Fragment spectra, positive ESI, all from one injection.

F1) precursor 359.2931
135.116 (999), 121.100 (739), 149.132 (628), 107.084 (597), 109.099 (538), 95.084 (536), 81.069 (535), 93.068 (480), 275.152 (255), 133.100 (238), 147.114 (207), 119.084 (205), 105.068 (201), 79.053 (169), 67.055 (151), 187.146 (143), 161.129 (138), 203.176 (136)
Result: Ion formula C24H39O2+; adduct and structure open. Class: Steroids and steroid derivatives. Elutes at 415 s.
Peak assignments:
67.055: C5H7+
79.053: C6H7+
81.069: C6H9+
93.068: C7H9+
95.084: C7H11+
105.068: C8H9+
107.084: C8H11+
109.099: C8H13+
119.084: C9H11+
121.100: C9H13+
133.100: C10H13+
135.116: C10H15+
147.114: C11H15+
149.132: C11H17+
187.146: C14H19+
203.176: C15H23+

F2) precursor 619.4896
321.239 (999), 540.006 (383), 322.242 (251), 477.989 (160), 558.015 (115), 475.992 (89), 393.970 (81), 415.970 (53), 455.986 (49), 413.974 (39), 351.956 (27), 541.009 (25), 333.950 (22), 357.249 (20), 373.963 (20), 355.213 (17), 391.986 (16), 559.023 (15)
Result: Ion formula C36H68NaO6+; adduct and structure open. Elutes at 441 s.

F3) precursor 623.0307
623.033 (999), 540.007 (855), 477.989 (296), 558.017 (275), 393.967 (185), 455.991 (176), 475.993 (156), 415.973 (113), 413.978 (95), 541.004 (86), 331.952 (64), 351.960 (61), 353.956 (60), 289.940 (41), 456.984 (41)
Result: Unassigned. Elutes at 459 s.

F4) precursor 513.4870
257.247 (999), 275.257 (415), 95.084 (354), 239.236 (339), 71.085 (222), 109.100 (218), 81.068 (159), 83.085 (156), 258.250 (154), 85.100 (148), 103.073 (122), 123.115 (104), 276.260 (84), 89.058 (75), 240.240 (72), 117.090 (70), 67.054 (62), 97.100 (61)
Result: Ion formula C32H65O4+; adduct and structure open. Elutes at 502 s.
Peak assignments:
67.054: C5H7+
71.085: C5H11+
81.068: C6H9+
83.085: C6H11+
85.100: C6H13+
95.084: C7H11+
97.100: C7H13+
103.073: C5H11O2+
109.100: C8H13+
117.090: C6H13O2+
123.115: C9H15+
239.236: C16H31O+
257.247: C16H33O2+
275.257: C16H35O3+

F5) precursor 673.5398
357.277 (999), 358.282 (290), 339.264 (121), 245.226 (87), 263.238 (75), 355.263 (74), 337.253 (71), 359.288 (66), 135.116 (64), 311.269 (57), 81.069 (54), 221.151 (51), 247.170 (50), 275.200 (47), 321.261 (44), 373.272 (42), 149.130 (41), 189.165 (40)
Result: Level 3: related to *OC1CCC2(C)C(C1)CC(O)C1C2CC(O)C2(C)C(C(C)CCC(=O)O)CCC12 with * = one 18:2 acyl chain, with +H2 (+2.0157 Da). So [M+H]+ of C42H72O6. The scaffold is a hypothesis. Elutes at 569 s.
Peak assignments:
149.130: C11H17+
221.151: C14H21O2+
245.226: C18H29+
275.200: C18H27O2+
321.261: C17H37O5+
337.253: C17H37O6+
339.264: C24H35O+
357.277: C24H37O2+
373.272: C24H37O3+

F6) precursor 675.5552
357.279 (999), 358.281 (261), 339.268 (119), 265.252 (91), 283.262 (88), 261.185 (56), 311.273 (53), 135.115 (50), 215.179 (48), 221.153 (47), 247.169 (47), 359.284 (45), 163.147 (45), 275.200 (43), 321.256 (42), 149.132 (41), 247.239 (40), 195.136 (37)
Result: Ion formula C42H75O6+; adduct and structure open. Class: Steroids and steroid derivatives. Elutes at 588 s.
Peak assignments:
135.115: C10H15+
149.132: C11H17+
163.147: C12H19+
215.179: C16H23+
221.153: C14H21O2+
247.169: C16H23O2+
261.185: C17H25O2+
265.252: C18H33O+
275.200: C18H27O2+
283.262: C18H35O2+
311.273: C23H35+
321.256: C24H33+
339.268: C24H35O+
357.279: C24H37O2+

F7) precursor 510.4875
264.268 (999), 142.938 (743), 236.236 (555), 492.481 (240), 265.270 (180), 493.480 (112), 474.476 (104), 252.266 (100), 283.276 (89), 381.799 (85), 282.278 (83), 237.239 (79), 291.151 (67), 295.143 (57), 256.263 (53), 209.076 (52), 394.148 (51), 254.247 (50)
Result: Cer 32:1;O2, C32H63NO3, [M+H]+; ceramide by its class-specific fragments. Elutes at 614 s.
Peak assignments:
236.236: C16H30N+
252.266: C17H34N+
254.247: C16H32NO+
256.263: C16H34NO+
264.268: C18H34N+
282.278: C18H36NO+

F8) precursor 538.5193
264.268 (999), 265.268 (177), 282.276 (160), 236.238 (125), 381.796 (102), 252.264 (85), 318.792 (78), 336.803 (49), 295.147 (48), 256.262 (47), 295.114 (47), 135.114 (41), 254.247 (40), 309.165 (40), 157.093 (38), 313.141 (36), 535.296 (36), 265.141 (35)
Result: ceramide; Cer 18:1;O2/16:0; C34H67NO3; [M+H]+. Elutes at 648 s.
Peak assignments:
135.114: C10H15+
252.264: C17H34N+
256.262: C16H34NO+
264.268: C18H34N+
282.276: C18H36NO+

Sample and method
Organism: Homo sapiens
Acquired on: maXis
Preparation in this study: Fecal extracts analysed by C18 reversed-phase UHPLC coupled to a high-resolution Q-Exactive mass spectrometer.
Clinical group: Crohn's disease
Material: feces
Dataset: IBD Severity Part 2 Human Samples
